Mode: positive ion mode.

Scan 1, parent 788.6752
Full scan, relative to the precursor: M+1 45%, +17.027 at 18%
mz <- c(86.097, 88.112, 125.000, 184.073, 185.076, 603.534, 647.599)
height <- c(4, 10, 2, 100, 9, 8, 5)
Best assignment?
No annotation. It comes off at 772 s. Collision energy 25.

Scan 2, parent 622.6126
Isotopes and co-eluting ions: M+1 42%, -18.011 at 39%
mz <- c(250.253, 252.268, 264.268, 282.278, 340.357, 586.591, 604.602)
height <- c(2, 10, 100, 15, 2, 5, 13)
ann <- c(NA, NA, NA, NA, NA, "C40H76NO+ (2 H2O lost)", "C40H78NO2+ (H2O lost)")
Which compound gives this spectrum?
ceramide; Cer 18:1;O2/22:0; C40H79NO3; [M+H]+. It comes off at 798 s. Collision energy 25.

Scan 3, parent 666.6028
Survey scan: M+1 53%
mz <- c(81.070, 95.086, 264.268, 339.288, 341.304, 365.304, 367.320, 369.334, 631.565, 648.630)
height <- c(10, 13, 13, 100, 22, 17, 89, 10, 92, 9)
ann <- c("C6H9+", "C7H11+", NA, NA, "C21H41O3+", NA, "C23H43O3+", NA, "C41H75O4+ (H2O + NH3 lost)", NA)
Which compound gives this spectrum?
diacylglycerol; DG 18:1_20:1; C41H76O5; [M+NH4]+. It comes off at 788 s. Collision energy 25.

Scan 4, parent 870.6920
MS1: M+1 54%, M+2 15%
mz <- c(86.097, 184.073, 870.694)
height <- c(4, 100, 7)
ann <- c(NA, "C5H15NO4P+", "precursor")
Identity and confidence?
Ion C50H97NO8P+, likely [M+H]+ of C50H96NO8P; structure open. Class: Glycerophospholipids. Confidence 0.98. It comes off at 794 s. Collision energy 25.

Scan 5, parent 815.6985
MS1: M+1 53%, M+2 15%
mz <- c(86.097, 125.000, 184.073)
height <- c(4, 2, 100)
ann <- c("C5H12N+", NA, "C5H15NO4P+")
What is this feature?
Lipid SM 42:1;O2 (C47H95N2O6P, [M+H]+); chains and positions are not fixed. Confidence 0.92. It comes off at 780 s. Collision energy 25.

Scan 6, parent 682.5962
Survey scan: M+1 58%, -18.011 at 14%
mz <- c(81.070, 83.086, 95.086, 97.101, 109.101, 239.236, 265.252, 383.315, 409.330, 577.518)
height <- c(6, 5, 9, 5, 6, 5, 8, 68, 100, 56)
ann <- c("C6H9+", "C6H11+", "C7H11+", "C7H13+", "C8H13+", NA, NA, "C23H43O4+", "C25H45O4+", "C37H69O4+")
Identity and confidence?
Ion C41H80NO6+, likely [M+NH4]+ of C41H76O6; structure open. Class: Glycerolipids. Confidence 0.99. It comes off at 813 s. Collision energy 25.

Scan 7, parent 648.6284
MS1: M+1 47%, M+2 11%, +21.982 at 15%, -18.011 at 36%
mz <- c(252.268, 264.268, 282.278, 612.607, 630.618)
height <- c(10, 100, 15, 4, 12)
ann <- c(NA, NA, NA, NA, "C42H80NO2+ (H2O lost)")
Identity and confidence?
[M+H]+ of Cer 18:1;O2/24:1, C42H81NO3 (rule-based lipid annotation). It comes off at 793 s. Collision energy 25.

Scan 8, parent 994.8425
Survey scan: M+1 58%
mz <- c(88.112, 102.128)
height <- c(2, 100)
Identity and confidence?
Unknown. It comes off at 810 s. Collision energy 25.

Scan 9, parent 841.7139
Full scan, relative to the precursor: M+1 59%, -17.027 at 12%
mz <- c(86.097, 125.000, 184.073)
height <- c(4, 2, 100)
ann <- c("C5H12N+", NA, "C5H15NO4P+")
Which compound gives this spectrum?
Lipid SM 44:2;O2 (C49H97N2O6P, [M+H]+); chains and positions are not fixed. Confidence 0.97. It comes off at 774 s. Collision energy 25.

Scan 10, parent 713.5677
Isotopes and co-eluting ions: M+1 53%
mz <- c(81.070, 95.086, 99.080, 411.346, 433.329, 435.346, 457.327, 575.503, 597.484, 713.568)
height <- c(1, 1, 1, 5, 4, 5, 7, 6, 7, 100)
ann <- c("C6H9+", "C7H11+", "C6H11O+", NA, "C25H46NaO4+", NA, NA, NA, "C37H66NaO4+", "precursor")
What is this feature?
Ion C43H78NaO6+, likely [M+Na]+ of C43H78O6; structure open. Class: Glycerolipids. Confidence 0.94. It comes off at 813 s. Collision energy 25.

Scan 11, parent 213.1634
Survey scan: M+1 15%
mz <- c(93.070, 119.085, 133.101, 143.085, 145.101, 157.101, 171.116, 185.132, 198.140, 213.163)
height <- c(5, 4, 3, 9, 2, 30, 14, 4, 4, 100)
ann <- c("C7H9+", "C9H11+ (C7H10 lost)", "C10H13+ (C6H8 lost)", "C11H11+ (C5H10 lost)", "C11H13+ (C5H8 lost)", "C12H13+ (C4H8 lost)", "C13H15+ (C3H6 lost)", "C14H17+ (C2H4 lost)", NA, "precursor")
Identity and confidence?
The ion is C16H21+. Confidence 1.00. It comes off at 818 s. Collision energy 25.

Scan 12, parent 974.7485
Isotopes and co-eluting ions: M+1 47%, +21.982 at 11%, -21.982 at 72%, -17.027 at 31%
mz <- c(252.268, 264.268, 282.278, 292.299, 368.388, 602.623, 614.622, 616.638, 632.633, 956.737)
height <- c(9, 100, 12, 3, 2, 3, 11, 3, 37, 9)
ann <- c(NA, NA, NA, NA, NA, "C41H80NO+", "C42H80NO+", NA, "C42H82NO2+", NA)
What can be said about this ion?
Hex2Cer 18:1;O2/24:0, C54H103NO13, [M+H]+ (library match). Belongs to dihexosylceramide. It comes off at 774 s. Collision energy 25.

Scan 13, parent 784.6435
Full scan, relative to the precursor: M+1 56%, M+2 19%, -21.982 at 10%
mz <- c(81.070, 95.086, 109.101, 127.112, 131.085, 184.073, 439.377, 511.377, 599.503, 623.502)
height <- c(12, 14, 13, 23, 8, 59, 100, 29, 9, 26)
ann <- c("C6H9+", "C7H11+", "C8H13+", "C8H15O+", "C10H11+", NA, "C27H51O4+", "C33H51O4+", "C39H67O4+", "C41H67O4+")
Annotation?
Level 3: TG 46:6 | C49H82O6 | [M+NH4]+. Sum composition; the individual chains are not resolved. It comes off at 825 s. Collision energy 25.

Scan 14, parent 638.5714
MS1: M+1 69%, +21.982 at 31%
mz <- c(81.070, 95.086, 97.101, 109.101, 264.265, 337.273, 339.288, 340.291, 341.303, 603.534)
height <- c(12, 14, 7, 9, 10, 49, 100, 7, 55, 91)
ann <- c("C6H9+", "C7H11+", "C7H13+", "C8H13+", NA, NA, NA, NA, NA, "C39H71O4+ (H2O + NH3 lost)")
What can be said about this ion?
Lipid: DG 36:2 (C39H72O5, [M+NH4]+). It comes off at 777 s. Collision energy 25.

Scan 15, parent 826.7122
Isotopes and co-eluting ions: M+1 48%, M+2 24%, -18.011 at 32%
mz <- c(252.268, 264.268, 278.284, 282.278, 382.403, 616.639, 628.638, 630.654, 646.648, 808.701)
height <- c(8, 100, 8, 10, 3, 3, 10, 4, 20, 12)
ann <- c("C17H34N+", NA, "C19H36N+", NA, NA, NA, "C43H82NO+", NA, "C43H84NO2+", "C49H94NO7+ (H2O lost)")
What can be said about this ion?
Level 3: HexCer 18:1;O2/25:0 | C49H95NO8 | [M+H]+. It comes off at 831 s. Collision energy 25.

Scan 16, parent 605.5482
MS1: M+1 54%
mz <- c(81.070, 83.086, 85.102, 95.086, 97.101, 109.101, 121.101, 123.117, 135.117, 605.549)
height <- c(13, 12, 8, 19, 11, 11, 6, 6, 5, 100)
ann <- c("C6H9+", "C6H11+", "C6H13+", "C7H11+", "C7H13+", "C8H13+", "C9H13+", "C9H15+", "C10H15+", "precursor")
Annotation?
The ion is C39H73O4+. Class: Glycerolipids. Confidence 1.00. It comes off at 780 s. Collision energy 25.

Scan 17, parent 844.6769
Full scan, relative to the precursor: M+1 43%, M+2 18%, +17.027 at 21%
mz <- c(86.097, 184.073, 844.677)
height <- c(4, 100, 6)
ann <- c(NA, "C5H15NO4P+", "precursor")
Identity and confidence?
Ion C48H95NO8P+, likely [M+H]+ of C48H94NO8P; structure open. Class: Glycerophospholipids. Confidence 1.00. It comes off at 773 s. Collision energy 25.

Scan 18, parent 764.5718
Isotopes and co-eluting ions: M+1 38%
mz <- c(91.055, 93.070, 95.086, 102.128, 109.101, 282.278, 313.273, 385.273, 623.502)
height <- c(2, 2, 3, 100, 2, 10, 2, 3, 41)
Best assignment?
Not annotated. It comes off at 797 s. Collision energy 25.

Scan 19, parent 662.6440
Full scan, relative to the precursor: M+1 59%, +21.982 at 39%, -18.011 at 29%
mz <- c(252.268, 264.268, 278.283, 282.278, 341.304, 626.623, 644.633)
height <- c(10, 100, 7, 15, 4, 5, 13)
ann <- c(NA, NA, NA, NA, NA, "C43H80NO+ (2 H2O lost)", "C43H82NO2+ (H2O lost)")
Annotation?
[M+H]+ of Cer 18:1;O2/25:1, C43H83NO3 (rule-based lipid annotation). It comes off at 823 s. Collision energy 25.

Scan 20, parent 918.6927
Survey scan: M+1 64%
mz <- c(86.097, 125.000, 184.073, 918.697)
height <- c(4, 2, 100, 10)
ann <- c("C5H12N+", NA, "C5H15NO4P+", "precursor")
What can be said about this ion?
Ion C54H97NO8P+, likely [M+H]+ of C54H96NO8P; structure open. Class: Glycerophospholipids. Confidence 1.00. It comes off at 766 s. Collision energy 25.

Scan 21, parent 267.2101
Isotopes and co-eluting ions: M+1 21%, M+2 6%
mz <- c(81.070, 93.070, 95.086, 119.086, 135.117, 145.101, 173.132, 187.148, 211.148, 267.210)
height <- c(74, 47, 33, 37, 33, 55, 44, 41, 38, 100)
ann <- c("C6H9+", "C7H9+", "C7H11+", "C9H11+", "C10H15+", "C11H13+", "C13H17+ (C7H10 lost)", "C14H19+ (C6H8 lost)", NA, "precursor")
Best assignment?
The ion is C20H27+. Confidence 1.00. It comes off at 770 s. Collision energy 25.

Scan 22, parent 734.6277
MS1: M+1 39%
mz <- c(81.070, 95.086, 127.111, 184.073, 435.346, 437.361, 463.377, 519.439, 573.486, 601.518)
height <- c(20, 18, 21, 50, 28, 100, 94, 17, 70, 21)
ann <- c("C6H9+", "C7H11+", "C8H15O+", NA, NA, NA, NA, NA, NA, "C39H69O4+")
Identity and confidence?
triacylglycerol; TG 42:3; C45H80O6; [M+NH4]+. It comes off at 812 s. Collision energy 25.

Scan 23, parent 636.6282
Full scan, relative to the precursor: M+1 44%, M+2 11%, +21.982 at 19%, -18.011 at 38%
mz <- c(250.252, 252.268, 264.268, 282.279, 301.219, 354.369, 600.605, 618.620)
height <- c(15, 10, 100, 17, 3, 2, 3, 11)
ann <- c(NA, "C17H34N+", NA, "C18H36NO+", NA, NA, NA, "C41H80NO2+ (H2O lost)")
Annotation?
ceramide; Cer 18:1;O2/23:0; C41H81NO3; [M+H]+. It comes off at 833 s. Collision energy 25.

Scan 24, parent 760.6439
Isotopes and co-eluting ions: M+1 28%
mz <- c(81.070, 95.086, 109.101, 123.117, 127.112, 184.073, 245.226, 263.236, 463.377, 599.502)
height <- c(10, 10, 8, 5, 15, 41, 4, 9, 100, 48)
ann <- c("C6H9+", "C7H11+", "C8H13+", "C9H15+", "C8H15O+", NA, NA, NA, "C29H51O4+", "C39H67O4+")
Identity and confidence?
[M+NH4]+ of TG 44:4, C47H82O6 (rule-based lipid annotation). It comes off at 817 s. Collision energy 25.

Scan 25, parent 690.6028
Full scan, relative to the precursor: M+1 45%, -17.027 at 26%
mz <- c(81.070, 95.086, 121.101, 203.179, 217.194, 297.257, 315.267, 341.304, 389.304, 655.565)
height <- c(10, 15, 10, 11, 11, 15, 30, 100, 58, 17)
ann <- c("C6H9+", "C7H11+", "C9H13+", "C15H23+", NA, "C22H33+", NA, NA, NA, "C43H75O4+ (H2O + NH3 lost)")
Annotation?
[M+NH4]+ of DG 18:0_22:4, C43H76O5 (rule-based lipid annotation). Chain lengths come from the fragments; sn-positions and double-bond positions are open. It comes off at 767 s. Collision energy 25.

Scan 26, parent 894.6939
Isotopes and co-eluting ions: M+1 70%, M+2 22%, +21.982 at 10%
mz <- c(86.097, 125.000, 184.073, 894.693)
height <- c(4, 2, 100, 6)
ann <- c("C5H12N+", NA, "C5H15NO4P+", "precursor")
Best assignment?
Ion C52H97NO8P+, likely [M+H]+ of C52H96NO8P; structure open. Class: Glycerophospholipids. Confidence 0.99. It comes off at 782 s. Collision energy 25.

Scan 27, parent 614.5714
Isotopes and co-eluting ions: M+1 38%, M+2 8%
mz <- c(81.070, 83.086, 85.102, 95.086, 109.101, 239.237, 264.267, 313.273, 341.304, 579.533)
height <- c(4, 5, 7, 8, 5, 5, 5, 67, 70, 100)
ann <- c("C6H9+", "C6H11+", "C6H13+", "C7H11+", "C8H13+", "C16H31O+", NA, NA, NA, NA)
Identity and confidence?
Head-group and chain ions give diacylglycerol: DG 16:0_18:0, C37H72O5, [M+NH4]+. It comes off at 779 s. Collision energy 25.

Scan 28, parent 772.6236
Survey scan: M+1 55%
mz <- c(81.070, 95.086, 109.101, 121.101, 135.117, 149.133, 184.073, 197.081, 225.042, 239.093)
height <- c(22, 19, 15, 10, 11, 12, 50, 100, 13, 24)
ann <- c("C6H9+", "C7H11+", "C8H13+", "C9H13+", "C10H15+", "C11H17+", "C5H15NO4P+", "C10H13O4+", NA, NA)
Identity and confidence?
[M+H]+ of PC O-36:2, C44H86NO7P (rule-based lipid annotation). Only the total of carbons and double bonds is known. It comes off at 781 s. Collision energy 25.

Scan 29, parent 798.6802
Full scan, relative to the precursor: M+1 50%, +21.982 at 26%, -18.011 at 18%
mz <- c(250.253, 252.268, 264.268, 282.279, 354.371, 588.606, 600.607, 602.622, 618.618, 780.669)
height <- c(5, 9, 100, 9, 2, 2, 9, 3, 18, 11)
ann <- c("C17H32N+", "C17H34N+", "C18H34N+", "C18H36NO+", NA, NA, "C41H78NO+", NA, "C41H80NO2+", "C47H90NO7+ (H2O lost)")
What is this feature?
Head-group and chain ions give hexosylceramide: HexCer 18:1;O2/23:0, C47H91NO8, [M+H]+. It comes off at 776 s. Collision energy 25.

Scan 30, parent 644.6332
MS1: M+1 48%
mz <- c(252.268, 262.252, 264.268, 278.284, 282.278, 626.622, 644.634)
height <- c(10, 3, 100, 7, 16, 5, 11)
ann <- c(NA, NA, NA, NA, NA, "C43H80NO+ (H2O lost)", "precursor")
Which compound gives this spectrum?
[M+H-H2O]+ of Cer 18:1;O2/25:1, C43H83NO3 (rule-based lipid annotation). Double-bond positions are not determined. It comes off at 826 s. Collision energy 25.

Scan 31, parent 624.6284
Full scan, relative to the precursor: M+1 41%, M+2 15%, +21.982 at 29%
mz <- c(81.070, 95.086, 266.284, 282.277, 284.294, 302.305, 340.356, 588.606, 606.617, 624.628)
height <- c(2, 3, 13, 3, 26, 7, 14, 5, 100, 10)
ann <- c(NA, "C7H11+", "C18H36N+", NA, "C18H38NO+", NA, NA, NA, "C40H80NO2+ (H2O lost)", "precursor")
Annotation?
Cer 40:0;O2, C40H81NO3, [M+H]+ (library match). Class: ceramide. It comes off at 823 s. Collision energy 25.

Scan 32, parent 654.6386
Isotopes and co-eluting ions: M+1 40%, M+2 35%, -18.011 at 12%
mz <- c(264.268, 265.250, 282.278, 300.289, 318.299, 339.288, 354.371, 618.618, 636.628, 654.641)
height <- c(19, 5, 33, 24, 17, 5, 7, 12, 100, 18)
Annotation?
No confident match or formula. It comes off at 803 s. Collision energy 25.

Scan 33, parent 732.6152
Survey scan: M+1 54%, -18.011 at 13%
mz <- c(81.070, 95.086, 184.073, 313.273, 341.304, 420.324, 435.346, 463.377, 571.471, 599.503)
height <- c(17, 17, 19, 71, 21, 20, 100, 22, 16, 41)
ann <- c("C6H9+", "C7H11+", NA, NA, "C21H41O3+", "C26H44O4+•", "C27H47O4+", "C29H51O4+", "C37H63O4+", "C39H67O4+")
What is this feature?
Level 3: TG 42:4 | C45H78O6 | [M+NH4]+. It comes off at 766 s. Collision energy 25.

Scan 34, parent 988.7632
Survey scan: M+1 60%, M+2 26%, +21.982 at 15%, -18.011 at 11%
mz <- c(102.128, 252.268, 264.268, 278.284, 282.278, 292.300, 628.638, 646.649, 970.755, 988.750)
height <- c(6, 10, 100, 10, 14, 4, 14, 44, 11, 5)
ann <- c("C6H16N+", NA, "C18H34N+", "C19H36N+", NA, "C20H38N+", "C43H82NO+", "C43H84NO2+", "C55H104NO12+ (H2O lost)", NA)
What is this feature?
Ion C55H106NO13+, likely [M+H]+ of C55H105NO13; structure open. Class: Sphingolipids. Confidence 0.99. It comes off at 807 s. Collision energy 25.

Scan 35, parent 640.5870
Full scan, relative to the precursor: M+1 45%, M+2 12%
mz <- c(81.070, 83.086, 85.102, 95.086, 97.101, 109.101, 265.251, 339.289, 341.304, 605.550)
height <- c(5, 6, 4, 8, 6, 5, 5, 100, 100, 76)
ann <- c("C6H9+", "C6H11+", NA, "C7H11+", "C7H13+", "C8H13+", NA, "C21H39O3+", NA, "C39H73O4+ (H2O + NH3 lost)")
Annotation?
diacylglycerol; DG 18:0_18:1; C39H74O5; [M+NH4]+. It comes off at 784 s. Collision energy 25.

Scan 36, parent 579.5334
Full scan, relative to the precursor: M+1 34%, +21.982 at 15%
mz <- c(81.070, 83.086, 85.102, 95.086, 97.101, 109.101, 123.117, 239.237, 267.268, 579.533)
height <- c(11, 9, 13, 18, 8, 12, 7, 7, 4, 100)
ann <- c("C6H9+", "C6H11+", "C6H13+", "C7H11+", "C7H13+", "C8H13+", "C9H15+", "C16H31O+", "C18H35O+", "precursor")
Which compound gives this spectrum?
The ion is C37H71O4+. Class: Glycerolipids. Confidence 0.99. It comes off at 776 s. Collision energy 25.

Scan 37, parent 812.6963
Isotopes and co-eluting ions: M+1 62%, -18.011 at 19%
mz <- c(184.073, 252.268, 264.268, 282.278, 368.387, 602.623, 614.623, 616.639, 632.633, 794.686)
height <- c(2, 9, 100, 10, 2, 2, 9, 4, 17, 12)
ann <- c(NA, "C17H34N+", NA, NA, NA, NA, "C42H80NO+", NA, "C42H82NO2+", "C48H92NO7+ (H2O lost)")
Which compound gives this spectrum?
Level 3: HexCer 18:1;O2/24:0 | C48H93NO8 | [M+H]+. It comes off at 800 s. Collision energy 25.

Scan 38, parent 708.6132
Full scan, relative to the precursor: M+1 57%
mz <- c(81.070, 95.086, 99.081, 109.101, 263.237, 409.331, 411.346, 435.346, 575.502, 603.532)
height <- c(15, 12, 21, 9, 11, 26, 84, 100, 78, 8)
ann <- c("C6H9+", "C7H11+", "C6H11O+", "C8H13+", "C18H31O+", "C25H45O4+", "C25H47O4+", "C27H47O4+", "C37H67O4+", NA)
Which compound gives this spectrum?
Lipid: TG 40:2 (C43H78O6, [M+NH4]+). It comes off at 814 s. Collision energy 25.

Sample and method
Source: Mus musculus
Instrument: Thermo Q Exactive Plus Orbitrap
Study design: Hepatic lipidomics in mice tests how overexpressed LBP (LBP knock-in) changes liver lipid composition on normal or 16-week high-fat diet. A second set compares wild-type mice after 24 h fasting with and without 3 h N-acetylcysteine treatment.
This injection: genotype: wild type; treatment: 24 h fasting then N-acetylcysteine; material: liver; method: positive mode, reversed phase C18; time: 3 h NAC
Title: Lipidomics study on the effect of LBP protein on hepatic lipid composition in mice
